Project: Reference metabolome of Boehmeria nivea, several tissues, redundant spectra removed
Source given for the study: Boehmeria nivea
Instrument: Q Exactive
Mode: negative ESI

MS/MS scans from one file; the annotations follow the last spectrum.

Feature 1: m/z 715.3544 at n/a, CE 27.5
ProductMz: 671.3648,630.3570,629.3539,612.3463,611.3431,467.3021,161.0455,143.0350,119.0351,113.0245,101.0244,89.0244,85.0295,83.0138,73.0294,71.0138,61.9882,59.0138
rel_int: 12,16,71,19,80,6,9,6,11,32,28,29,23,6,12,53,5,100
annotation: C34H55O13-,-,-,-,-,C26H43O7-,C6H9O5-,C6H7O4-,C4H7O4-,C5H5O3-,C4H5O3-,C3H5O3-,C4H5O2-,C4H3O2-,C3H5O2-,C3H3O2-,-,C2H3O2-
Feature 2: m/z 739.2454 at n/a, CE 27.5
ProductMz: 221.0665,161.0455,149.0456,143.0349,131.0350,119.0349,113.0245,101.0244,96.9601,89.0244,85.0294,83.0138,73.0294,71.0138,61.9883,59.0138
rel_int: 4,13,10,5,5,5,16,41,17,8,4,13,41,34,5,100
annotation: C8H13O7-,C6H9O5-,C5H9O5-,C6H7O4-,C5H7O4-,C4H7O4-,C5H5O3-,C4H5O3-,-,C3H5O3-,C4H5O2-,C4H3O2-,C3H5O2-,C3H3O2-,-,C2H3O2-
Feature 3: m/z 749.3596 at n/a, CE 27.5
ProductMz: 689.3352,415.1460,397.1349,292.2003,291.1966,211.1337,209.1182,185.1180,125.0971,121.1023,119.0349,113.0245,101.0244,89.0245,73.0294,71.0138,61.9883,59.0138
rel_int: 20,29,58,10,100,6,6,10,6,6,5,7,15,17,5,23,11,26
annotation: -,C15H27O13-,-,-,C18H27O3-,C12H19O3-,C12H17O3-,C10H17O3-,C8H13O-,C9H13-,C4H7O4-,C5H5O3-,C4H5O3-,C3H5O3-,C3H5O2-,C3H3O2-,-,C2H3O2-
Feature 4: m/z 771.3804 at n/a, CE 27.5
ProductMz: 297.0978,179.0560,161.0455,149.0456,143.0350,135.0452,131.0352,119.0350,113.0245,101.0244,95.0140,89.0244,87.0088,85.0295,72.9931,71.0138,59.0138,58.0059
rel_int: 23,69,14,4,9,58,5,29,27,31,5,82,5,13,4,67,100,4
annotation: -,C6H11O6-,C6H9O5-,C5H9O5-,C6H7O4-,C8H7O2-,C5H7O4-,C4H7O4-,C5H5O3-,C4H5O3-,C5H3O2-,C3H5O3-,C3H3O3-,C4H5O2-,C2HO3-,C3H3O2-,C2H3O2-,-
Feature 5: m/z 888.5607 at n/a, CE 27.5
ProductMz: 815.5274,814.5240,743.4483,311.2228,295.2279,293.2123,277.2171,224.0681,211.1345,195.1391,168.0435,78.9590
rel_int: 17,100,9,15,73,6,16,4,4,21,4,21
annotation: -,C43H77NO11P-,-,C18H31O4-,C18H31O3-,-,-,-,-,C12H19O2-,C4H11NO4P-,-

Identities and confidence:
1 (715.3544): Likely formula C35H56O15 ([M-H]-, ion C35H55O15-). Confidence 0.97.
2 (739.2454): Composition C34H43O18-; not identified further. Confidence 0.93.
3 (749.3596): Composition C35H57O17-; not identified further.
4 (771.3804): Composition C38H59O16-; not identified further.
5 (888.5607): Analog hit: PC 34:3;O | [M+CH3COO]- | delta +58.0055 | +C2H2O2. Likely C44H80NO11P, observed as [M+CH3COO]-. Treat the relationship as a lead only.
